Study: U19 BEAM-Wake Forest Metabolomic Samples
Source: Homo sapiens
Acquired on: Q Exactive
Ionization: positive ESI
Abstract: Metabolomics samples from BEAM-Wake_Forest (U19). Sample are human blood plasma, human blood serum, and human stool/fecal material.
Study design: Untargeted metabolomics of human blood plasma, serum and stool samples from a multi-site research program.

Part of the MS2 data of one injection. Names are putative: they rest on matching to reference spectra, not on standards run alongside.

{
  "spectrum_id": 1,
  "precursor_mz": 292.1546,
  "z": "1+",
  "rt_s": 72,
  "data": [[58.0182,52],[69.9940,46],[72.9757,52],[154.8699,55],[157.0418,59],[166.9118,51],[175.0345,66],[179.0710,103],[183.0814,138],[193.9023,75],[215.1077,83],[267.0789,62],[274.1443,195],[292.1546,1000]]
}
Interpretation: The ion is C16H22NO4+.
Assigned peaks: 179.0710 = C10H11O3+ (C6H11NO lost); 183.0814 = C13H11O+ (C3H11NO3 lost); 215.1077 = C14H15O2+ (C2H7NO2 lost); 274.1443 = C16H20NO3+ (H2O lost); 292.1546 = C16H22NO4+ precursor

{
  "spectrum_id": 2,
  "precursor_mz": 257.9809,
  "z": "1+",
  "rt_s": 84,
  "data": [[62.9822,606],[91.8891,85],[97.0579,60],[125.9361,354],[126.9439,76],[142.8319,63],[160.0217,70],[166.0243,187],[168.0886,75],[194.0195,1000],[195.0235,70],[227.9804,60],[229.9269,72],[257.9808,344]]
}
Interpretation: Unassigned.

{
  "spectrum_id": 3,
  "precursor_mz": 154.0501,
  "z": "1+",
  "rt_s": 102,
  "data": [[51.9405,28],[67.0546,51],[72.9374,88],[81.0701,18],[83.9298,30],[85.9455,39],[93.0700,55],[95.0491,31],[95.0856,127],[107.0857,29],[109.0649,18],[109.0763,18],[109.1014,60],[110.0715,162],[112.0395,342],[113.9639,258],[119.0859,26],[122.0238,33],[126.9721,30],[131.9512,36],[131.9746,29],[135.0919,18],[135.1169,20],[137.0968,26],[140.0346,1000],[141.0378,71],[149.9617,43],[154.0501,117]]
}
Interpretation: Likely formula C7H7NO3 ([M+H]+, ion C7H8NO3+).
Assigned peaks: 67.0546 = C5H7+ (C2HNO3 lost); 112.0395 = C5H6NO2+ (C2H2O lost); 140.0346 = C6H6NO3+ (CH2 lost); 154.0501 = C7H8NO3+ precursor

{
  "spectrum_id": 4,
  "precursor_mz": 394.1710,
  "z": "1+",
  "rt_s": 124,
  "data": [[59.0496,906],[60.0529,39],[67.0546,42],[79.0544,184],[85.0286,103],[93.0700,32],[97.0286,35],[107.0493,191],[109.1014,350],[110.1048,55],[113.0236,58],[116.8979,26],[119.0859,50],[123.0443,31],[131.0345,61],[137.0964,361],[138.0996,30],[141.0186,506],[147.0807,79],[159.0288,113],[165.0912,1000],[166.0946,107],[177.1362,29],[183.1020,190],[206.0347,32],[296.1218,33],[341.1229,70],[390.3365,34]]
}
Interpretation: Likely formula C16H24O10 ([M+NH4]+, ion C16H28NO10+).
Assigned peaks: 59.0496 = C3H7O+; 67.0546 = C5H7+; 79.0544 = C6H7+; 85.0286 = C4H5O2+; 107.0493 = C7H7O+; 109.1014 = C8H13+; 113.0236 = C5H5O3+; 119.0859 = C9H11+; 131.0345 = C5H7O4+; 137.0964 = C9H13O+; 141.0186 = C6H5O4+; 147.0807 = C10H11O+; 159.0288 = C6H7O5+; 165.0912 = C10H13O2+; 183.1020 = C10H15O3+; 341.1229 = C16H21O8+ (2 H2O + NH3 lost)

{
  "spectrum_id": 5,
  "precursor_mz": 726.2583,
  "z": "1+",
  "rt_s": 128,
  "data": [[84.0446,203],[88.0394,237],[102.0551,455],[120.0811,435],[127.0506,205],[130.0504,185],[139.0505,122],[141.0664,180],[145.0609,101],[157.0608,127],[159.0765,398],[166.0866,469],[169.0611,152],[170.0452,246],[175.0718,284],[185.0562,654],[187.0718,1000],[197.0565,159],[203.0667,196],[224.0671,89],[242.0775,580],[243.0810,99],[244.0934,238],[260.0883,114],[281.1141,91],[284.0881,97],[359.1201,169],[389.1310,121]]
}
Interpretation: Likely formula C29H39N7O15 ([M+H]+, ion C29H40N7O15+).
Assigned peaks: 84.0446 = C4H6NO+; 88.0394 = C3H6NO2+; 102.0551 = C4H8NO2+; 120.0811 = C8H10N+; 127.0506 = C5H7N2O2+; 130.0504 = C5H8NO3+; 139.0505 = C6H7N2O2+; 141.0664 = C6H9N2O2+; 145.0609 = C5H9N2O3+; 157.0608 = C6H9N2O3+; 159.0765 = C6H11N2O3+; 166.0866 = C9H12NO2+; 169.0611 = C7H9N2O3+; 170.0452 = C7H8NO4+; 175.0718 = C6H11N2O4+; 185.0562 = C7H9N2O4+; 187.0718 = C7H11N2O4+; 203.0667 = C7H11N2O5+; 224.0671 = C9H10N3O4+; 242.0775 = C9H12N3O5+; 244.0934 = C9H14N3O5+; 260.0883 = C9H14N3O6+; 284.0881 = C11H14N3O6+; 389.1310 = C14H21N4O9+

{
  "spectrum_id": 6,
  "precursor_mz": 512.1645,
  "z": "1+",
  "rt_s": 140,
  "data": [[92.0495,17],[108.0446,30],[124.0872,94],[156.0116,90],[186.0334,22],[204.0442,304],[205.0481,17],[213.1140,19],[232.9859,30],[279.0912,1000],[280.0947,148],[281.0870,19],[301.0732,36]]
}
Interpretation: No annotation.

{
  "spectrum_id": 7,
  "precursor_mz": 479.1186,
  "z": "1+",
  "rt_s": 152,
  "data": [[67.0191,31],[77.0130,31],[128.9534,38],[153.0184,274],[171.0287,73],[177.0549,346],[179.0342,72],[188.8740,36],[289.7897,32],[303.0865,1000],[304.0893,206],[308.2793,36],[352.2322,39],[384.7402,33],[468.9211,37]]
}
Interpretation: The ion is C22H23O12+. Class: Flavonoids.
Assigned peaks: 153.0184 = C7H5O4+; 171.0287 = C7H7O5+; 177.0549 = C10H9O3+; 179.0342 = C9H7O4+; 303.0865 = C16H15O6+ (C6H8O6 lost)

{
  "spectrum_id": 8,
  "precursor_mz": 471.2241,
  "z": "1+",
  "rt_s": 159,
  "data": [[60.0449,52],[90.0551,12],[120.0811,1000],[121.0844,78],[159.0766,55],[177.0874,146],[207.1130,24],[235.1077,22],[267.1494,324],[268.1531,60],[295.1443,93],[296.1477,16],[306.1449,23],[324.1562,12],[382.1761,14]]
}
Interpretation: Likely formula C24H30N4O6 ([M+H]+, ion C24H31N4O6+). Class: Polypeptides.
Assigned peaks: 60.0449 = C2H6NO+; 120.0811 = C8H10N+; 159.0766 = C6H11N2O3+; 177.0874 = C6H13N2O4+; 267.1494 = C17H19N2O+; 295.1443 = C18H19N2O2+ (C6H12N2O4 lost)
Possible structures for C24H30N4O6 [M+H]+ (probability): 0.21 CC(NC(=O)C(CO)NC(=O)C(Cc1ccccc1)NC(=O)C(N)Cc1ccccc1)C(=O)O (in silico); 0.79 not listed

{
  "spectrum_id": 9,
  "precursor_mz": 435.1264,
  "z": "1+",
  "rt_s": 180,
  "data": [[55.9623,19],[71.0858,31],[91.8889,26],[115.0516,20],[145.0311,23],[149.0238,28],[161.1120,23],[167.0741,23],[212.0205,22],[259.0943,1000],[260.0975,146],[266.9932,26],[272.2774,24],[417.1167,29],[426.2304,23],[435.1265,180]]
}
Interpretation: Likely formula C19H24O10 ([M+Na]+, ion C19H24NaO10+). Class: Organooxygen compounds.
Assigned peaks: 259.0943 = C13H16NaO4+ (C6H8O6 lost); 435.1265 = C19H24NaO10+ precursor

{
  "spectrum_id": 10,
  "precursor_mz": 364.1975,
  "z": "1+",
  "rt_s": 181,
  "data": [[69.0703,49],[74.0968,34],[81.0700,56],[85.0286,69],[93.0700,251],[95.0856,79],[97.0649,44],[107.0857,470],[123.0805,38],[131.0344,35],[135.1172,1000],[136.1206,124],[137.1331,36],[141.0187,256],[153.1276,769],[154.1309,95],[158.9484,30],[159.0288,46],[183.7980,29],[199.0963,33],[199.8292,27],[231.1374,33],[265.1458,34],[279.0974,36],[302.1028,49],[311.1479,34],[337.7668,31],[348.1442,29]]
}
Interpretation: Level 3: related to the [M+NH4]+ ion of 2-(hydroxymethyl)-6-(6-hydroxy-6-methyl-3-propan-2-ylcyclohex-3-en-1-yl)oxyoxane-3,4,5-triol, CC(C)C1=CCC(C)(O)C(OC2OC(CO)C(O)C(O)C2O)C1, with +O -H2 (+13.9793 Da). That gives C16H26O8 ([M+NH4]+). The scaffold is a hypothesis.
Assigned peaks: 69.0703 = C5H9+; 81.0700 = C6H9+; 85.0286 = C4H5O2+; 93.0700 = C7H9+; 95.0856 = C7H11+; 107.0857 = C8H11+; 123.0805 = C8H11O+; 135.1172 = C10H15+; 141.0187 = C6H5O4+; 153.1276 = C10H17O+; 159.0288 = C6H7O5+

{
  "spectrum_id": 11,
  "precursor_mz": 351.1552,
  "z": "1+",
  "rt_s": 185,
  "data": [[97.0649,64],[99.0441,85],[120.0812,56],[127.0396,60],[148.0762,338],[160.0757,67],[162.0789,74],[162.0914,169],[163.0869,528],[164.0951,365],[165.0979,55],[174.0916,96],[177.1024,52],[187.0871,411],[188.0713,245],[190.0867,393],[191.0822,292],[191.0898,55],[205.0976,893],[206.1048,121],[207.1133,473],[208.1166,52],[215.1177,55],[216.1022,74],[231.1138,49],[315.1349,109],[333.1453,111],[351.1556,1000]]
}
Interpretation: The ion is C17H23N2O6+. This ion alone may not settle the call.
Assigned peaks: 97.0649 = C6H9O+; 99.0441 = C5H7O2+; 120.0812 = C8H10N+; 127.0396 = C6H7O3+; 148.0762 = C9H10NO+; 160.0757 = C10H10NO+ (C7H13NO5 lost); 162.0914 = C10H12NO+ (C7H11NO5 lost); 163.0869 = C9H11N2O+ (C8H12O5 lost); 164.0951 = C9H12N2O+•; 174.0916 = C11H12NO+ (C6H11NO5 lost); 177.1024 = C10H13N2O+ (C7H10O5 lost); 187.0871 = C11H11N2O+ (C6H12O5 lost); 188.0713 = C11H10NO2+ (C6H13NO4 lost); 190.0867 = C11H12NO2+ (C6H11NO4 lost); 191.0822 = C10H11N2O2+ (C7H12O4 lost); 205.0976 = C11H13N2O2+ (C6H10O4 lost); 206.1048 = C11H14N2O2+•; 207.1133 = C11H15N2O2+ (C6H8O4 lost); 215.1177 = C13H15N2O+ (C4H8O5 lost); 216.1022 = C13H14NO2+ (C4H9NO4 lost); 231.1138 = C13H15N2O2+ (C4H8O4 lost); 315.1349 = C17H19N2O4+ (2 H2O lost); 333.1453 = C17H21N2O5+ (H2O lost); 351.1556 = C17H23N2O6+ precursor

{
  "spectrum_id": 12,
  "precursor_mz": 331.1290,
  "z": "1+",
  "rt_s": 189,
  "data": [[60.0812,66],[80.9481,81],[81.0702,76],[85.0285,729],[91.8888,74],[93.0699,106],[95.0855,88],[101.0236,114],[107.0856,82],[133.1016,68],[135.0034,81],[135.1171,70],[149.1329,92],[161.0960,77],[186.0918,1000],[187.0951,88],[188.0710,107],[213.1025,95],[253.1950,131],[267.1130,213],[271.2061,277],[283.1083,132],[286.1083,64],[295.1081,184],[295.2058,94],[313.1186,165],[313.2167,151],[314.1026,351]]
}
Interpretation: Best ion formula, uncertain: C17H19N2O5+.
Assigned peaks: 60.0812 = C3H10N+; 81.0702 = C6H9+; 85.0285 = C4H5O2+; 93.0699 = C7H9+; 95.0855 = C7H11+; 101.0236 = C4H5O3+; 107.0856 = C8H11+; 133.1016 = C10H13+ (C7H6N2O5 lost); 135.0034 = C2H3N2O5+ (C15H16 lost); 135.1171 = C10H15+ (C7H4N2O5 lost); 161.0960 = C11H13O+ (C6H6N2O4 lost); 186.0918 = C12H12NO+ (C5H7NO4 lost); 188.0710 = C11H10NO2+ (C6H9NO3 lost); 213.1025 = C13H13N2O+ (C4H6O4 lost); 267.1130 = C16H15N2O2+ (CH2O2 + H2O lost); 283.1083 = C16H15N2O3+ (CH4O2 lost); 286.1083 = C16H16NO4+ (CH3NO lost); 295.1081 = C17H15N2O3+ (2 H2O lost); 313.1186 = C17H17N2O4+ (H2O lost); 314.1026 = C17H16NO5+ (NH3 lost)

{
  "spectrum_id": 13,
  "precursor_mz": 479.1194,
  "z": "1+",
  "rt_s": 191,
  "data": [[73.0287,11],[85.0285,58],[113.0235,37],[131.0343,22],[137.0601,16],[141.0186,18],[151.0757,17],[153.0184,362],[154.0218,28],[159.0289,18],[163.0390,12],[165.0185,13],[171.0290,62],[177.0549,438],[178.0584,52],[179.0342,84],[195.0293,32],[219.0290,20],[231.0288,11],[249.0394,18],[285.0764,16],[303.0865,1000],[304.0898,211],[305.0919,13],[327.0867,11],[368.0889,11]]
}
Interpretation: The ion is C22H23O12+. Class: Flavonoids.
Assigned peaks: 85.0285 = C4H5O2+; 153.0184 = C7H5O4+; 171.0290 = C7H7O5+; 177.0549 = C10H9O3+; 179.0342 = C9H7O4+; 303.0865 = C16H15O6+ (C6H8O6 lost)

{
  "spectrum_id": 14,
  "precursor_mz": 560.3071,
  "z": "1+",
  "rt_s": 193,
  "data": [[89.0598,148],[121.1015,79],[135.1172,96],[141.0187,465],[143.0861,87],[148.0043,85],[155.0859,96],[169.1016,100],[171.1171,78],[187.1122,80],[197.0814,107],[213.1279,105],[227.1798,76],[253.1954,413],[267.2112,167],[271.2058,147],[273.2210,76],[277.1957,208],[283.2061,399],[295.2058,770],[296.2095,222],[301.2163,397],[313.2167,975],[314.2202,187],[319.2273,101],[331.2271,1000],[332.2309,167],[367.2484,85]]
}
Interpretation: Likely formula C27H42O11 ([M+NH4]+, ion C27H46NO11+).
Assigned peaks: 89.0598 = C4H9O2+; 121.1015 = C9H13+; 135.1172 = C10H15+; 141.0187 = C6H5O4+; 143.0861 = C11H11+; 155.0859 = C12H11+; 169.1016 = C13H13+; 171.1171 = C13H15+; 187.1122 = C13H15O+; 197.0814 = C10H13O4+; 213.1279 = C15H17O+; 227.1798 = C17H23+; 253.1954 = C19H25+; 267.2112 = C20H27+; 271.2058 = C19H27O+; 273.2210 = C19H29O+; 277.1957 = C21H25+; 283.2061 = C20H27O+; 295.2058 = C21H27O+; 301.2163 = C20H29O2+; 319.2273 = C20H31O3+; 331.2271 = C21H31O3+; 367.2484 = C21H35O5+ (C6H11NO6 lost)
Possible structures for C27H42O11 [M+NH4]+ (probability): 0.12 CC12CCC(OC3OC(C(=O)O)C(O)C(O)C3O)CC1CCC1C2C(O)CC2(C)C1CCC2(O)C(=O)CO; 0.09 Cortolone-3-glucuronide, CC12CC(OC3OC(C(=O)O)C(O)C(O)C3O)CCC1CCC1C2C(=O)CC2(C)C1CCC2(O)C(O)CO; 0.79 not listed

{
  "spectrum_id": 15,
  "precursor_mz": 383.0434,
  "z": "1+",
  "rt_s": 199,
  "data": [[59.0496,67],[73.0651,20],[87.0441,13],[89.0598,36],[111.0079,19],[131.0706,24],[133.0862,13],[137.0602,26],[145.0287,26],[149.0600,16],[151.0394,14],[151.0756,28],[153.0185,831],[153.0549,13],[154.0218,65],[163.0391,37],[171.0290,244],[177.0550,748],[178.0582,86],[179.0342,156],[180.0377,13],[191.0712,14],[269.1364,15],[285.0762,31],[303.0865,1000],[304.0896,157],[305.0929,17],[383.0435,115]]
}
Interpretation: Likely formula C16H14O9S ([M+H]+, ion C16H15O9S+).
Assigned peaks: 59.0496 = C3H7O+; 153.0185 = C7H5O4+; 171.0290 = C7H7O5+; 177.0550 = C10H9O3+; 179.0342 = C9H7O4+; 303.0865 = C16H15O6+ (SO3 lost); 383.0435 = C16H15O9S+ precursor
Possible structures for C16H14O9S [M+H]+ (probability): 0.05 hesperetin 3'-O-sulfate, COc1ccc(C2CC(=O)c3c(O)cc(O)cc3O2)cc1OS(=O)(=O)O; 0.03 Hesperetin 5-sulfate, COc1ccc(C2CC(=O)c3c(cc(O)cc3OS(=O)(=O)O)O2)cc1O; 0.03 COc1ccc(C=CC(=O)c2c(O)cc(O)cc2O)cc1OS(=O)(=O)O; 0.89 not listed

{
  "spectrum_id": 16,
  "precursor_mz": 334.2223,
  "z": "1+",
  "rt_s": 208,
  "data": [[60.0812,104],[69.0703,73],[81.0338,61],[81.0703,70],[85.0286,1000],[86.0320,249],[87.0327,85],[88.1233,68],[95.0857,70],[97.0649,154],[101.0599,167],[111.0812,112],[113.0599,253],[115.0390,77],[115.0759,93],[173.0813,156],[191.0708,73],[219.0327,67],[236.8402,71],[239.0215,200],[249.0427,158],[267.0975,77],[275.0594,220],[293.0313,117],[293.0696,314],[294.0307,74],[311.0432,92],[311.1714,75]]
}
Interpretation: [M+H]+ of CAR 9:0;O2, C16H31NO6 (rule-based lipid annotation). The places of the oxygens and of any double bond are not determined.
Assigned peaks: 60.0812 = C3H10N+; 69.0703 = C5H9+; 81.0338 = C5H5O+; 81.0703 = C6H9+; 85.0286 = C4H5O2+; 95.0857 = C7H11+; 97.0649 = C6H9O+; 101.0599 = C5H9O2+; 111.0812 = C7H11O+; 113.0599 = C6H9O2+; 115.0390 = C5H7O3+; 115.0759 = C6H11O2+; 173.0813 = C8H13O4+ (C8H19NO2 lost)

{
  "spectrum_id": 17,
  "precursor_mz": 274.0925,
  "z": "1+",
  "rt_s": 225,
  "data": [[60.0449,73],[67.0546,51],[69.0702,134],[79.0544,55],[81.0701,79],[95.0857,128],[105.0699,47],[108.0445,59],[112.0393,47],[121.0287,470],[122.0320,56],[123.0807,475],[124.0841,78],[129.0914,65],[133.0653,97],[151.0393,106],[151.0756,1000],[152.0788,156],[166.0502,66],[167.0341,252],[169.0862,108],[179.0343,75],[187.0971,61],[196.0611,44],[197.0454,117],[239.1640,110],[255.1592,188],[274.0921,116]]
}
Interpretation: The ion is C11H16NO7+.
Assigned peaks: 60.0449 = C2H6NO+; 67.0546 = C5H7+; 69.0702 = C5H9+; 79.0544 = C6H7+ (C5H9NO7 lost); 81.0701 = C6H9+ (C5H7NO7 lost); 95.0857 = C7H11+ (C4H5NO7 lost); 105.0699 = C8H9+ (C3H7NO7 lost); 108.0445 = C6H6NO+ (C5H10O6 lost); 112.0393 = C5H6NO2+ (C6H10O5 lost); 121.0287 = C7H5O2+ (C4H11NO5 lost); 123.0807 = C8H11O+ (C3H5NO6 lost); 129.0914 = C7H13O2+ (C4H3NO5 lost); 133.0653 = C9H9O+ (C2H7NO6 lost); 151.0393 = C8H7O3+ (C3H9NO4 lost); 151.0756 = C9H11O2+ (C2H5NO5 lost); 166.0502 = C8H8NO3+ (C3H8O4 lost); 167.0341 = C8H7O4+ (C3H9NO3 lost); 169.0862 = C9H13O3+ (C2H3NO4 lost); 179.0343 = C9H7O4+ (C2H9NO3 lost); 187.0971 = C9H15O4+ (C2HNO3 lost); 196.0611 = C9H10NO4+ (C2H6O3 lost); 197.0454 = C9H9O5+ (C2H7NO2 lost); 274.0921 = C11H16NO7+ precursor

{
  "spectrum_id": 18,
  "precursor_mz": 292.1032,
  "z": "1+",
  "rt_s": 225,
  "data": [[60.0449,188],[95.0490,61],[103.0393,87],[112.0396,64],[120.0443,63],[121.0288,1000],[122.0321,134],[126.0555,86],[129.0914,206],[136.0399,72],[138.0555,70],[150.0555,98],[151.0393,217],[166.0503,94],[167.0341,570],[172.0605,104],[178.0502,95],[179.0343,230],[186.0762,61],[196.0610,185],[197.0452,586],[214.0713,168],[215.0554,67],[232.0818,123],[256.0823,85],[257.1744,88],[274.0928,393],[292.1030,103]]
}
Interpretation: The ion is C11H18NO8+.
Assigned peaks: 60.0449 = C2H6NO+; 95.0490 = C6H7O+ (C5H11NO7 lost); 103.0393 = C4H7O3+ (C7H11NO5 lost); 112.0396 = C5H6NO2+ (C6H12O6 lost); 120.0443 = C7H6NO+ (C4H12O7 lost); 121.0288 = C7H5O2+ (C4H13NO6 lost); 126.0555 = C6H8NO2+ (C5H10O6 lost); 129.0914 = C7H13O2+ (C4H5NO6 lost); 136.0399 = C7H6NO2+ (C4H12O6 lost); 138.0555 = C7H8NO2+ (C4H10O6 lost); 150.0555 = C8H8NO2+ (C3H10O6 lost); 151.0393 = C8H7O3+ (C3H11NO5 lost); 166.0503 = C8H8NO3+ (C3H10O5 lost); 167.0341 = C8H7O4+ (C3H11NO4 lost); 172.0605 = C7H10NO4+ (C4H8O4 lost); 178.0502 = C9H8NO3+ (C2H10O5 lost); 179.0343 = C9H7O4+ (C2H11NO4 lost); 186.0762 = C8H12NO4+ (C3H6O4 lost); 196.0610 = C9H10NO4+ (C2H8O4 lost); 197.0452 = C9H9O5+ (C2H9NO3 lost); 214.0713 = C9H12NO5+ (C2H6O3 lost); 215.0554 = C9H11O6+ (C2H7NO2 lost); 232.0818 = C9H14NO6+ (C2H4O2 lost); 256.0823 = C11H14NO6+ (2 H2O lost); 274.0928 = C11H16NO7+ (H2O lost); 292.1030 = C11H18NO8+ precursor

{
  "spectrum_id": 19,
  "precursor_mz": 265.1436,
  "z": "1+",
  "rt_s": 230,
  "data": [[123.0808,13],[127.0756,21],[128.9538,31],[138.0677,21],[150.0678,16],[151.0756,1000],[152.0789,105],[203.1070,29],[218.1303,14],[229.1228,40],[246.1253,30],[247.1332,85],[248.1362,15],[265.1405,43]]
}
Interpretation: Neutral formula C15H20O4 ([M+H]+); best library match Gamma-CEHC, SMILES Cc1c(O)cc2c(c1C)OC(C)(CCC(=O)O)CC2. Isomers are not excluded.
Assigned peaks: 123.0808 = C8H11O+ (C7H10O3 lost); 127.0756 = C7H11O2+ (C8H10O2 lost); 151.0756 = C9H11O2+ (C6H10O2 lost); 203.1070 = C13H15O2+ (C2H6O2 lost); 229.1228 = C15H17O2+ (2 H2O lost); 247.1332 = C15H19O3+ (H2O lost)

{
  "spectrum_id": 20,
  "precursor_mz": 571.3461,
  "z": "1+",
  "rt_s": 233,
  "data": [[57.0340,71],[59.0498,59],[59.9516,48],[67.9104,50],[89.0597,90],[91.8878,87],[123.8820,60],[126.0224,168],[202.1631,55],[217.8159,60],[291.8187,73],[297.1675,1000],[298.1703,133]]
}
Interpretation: Likely formula C14H26O5 ([2M+Na]+, ion C28H52NaO10+). This ion alone may not settle the call.
Assigned peaks: 57.0340 = C3H5O+; 59.0498 = C3H7O+; 89.0597 = C4H9O2+; 297.1675 = C14H26NaO5+

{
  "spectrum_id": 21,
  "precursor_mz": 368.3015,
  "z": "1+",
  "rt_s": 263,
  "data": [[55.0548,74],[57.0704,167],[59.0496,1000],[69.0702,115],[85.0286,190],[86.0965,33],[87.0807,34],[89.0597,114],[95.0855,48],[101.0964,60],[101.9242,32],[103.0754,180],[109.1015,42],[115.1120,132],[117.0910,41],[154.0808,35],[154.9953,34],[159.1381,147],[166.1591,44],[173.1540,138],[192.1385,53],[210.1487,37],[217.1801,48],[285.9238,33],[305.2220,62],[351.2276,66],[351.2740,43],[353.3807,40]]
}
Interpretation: Likely formula C18H38O6 ([M+NH4]+, ion C18H42NO6+).
Assigned peaks: 55.0548 = C4H7+; 57.0704 = C4H9+; 59.0496 = C3H7O+; 69.0702 = C5H9+; 85.0286 = C4H5O2+; 89.0597 = C4H9O2+; 95.0855 = C7H11+; 101.0964 = C6H13O+; 103.0754 = C5H11O2+; 109.1015 = C8H13+; 115.1120 = C7H15O+; 117.0910 = C6H13O2+; 159.1381 = C9H19O2+; 166.1591 = C11H20N+; 173.1540 = C10H21O2+ (C8H21NO4 lost); 192.1385 = C12H18NO+ (C6H24O5 lost); 351.2740 = C18H39O6+ (NH3 lost)

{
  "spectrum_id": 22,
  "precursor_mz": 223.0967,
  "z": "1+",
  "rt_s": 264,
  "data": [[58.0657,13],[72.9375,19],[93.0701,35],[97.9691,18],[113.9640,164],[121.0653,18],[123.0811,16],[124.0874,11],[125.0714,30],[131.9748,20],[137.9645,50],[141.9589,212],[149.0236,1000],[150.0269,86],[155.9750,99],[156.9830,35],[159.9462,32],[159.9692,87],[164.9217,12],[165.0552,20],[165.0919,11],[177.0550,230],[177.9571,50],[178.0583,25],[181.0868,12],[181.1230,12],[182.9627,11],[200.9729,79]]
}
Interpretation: Best structure, with high confidence: Diethyl phthalate, CCOC(=O)c1ccccc1C(=O)OCC (C12H14O4, [M+H]+). Class: Benzene and substituted derivatives.
Assigned peaks: 149.0236 = C8H5O3+ (C4H10O lost); 177.0550 = C10H9O3+ (C2H6O lost)
Possible structures for C12H14O4 [M+H]+ (probability): 0.95 Diethyl phthalate, CCOC(=O)c1ccccc1C(=O)OCC; 0.05 not listed
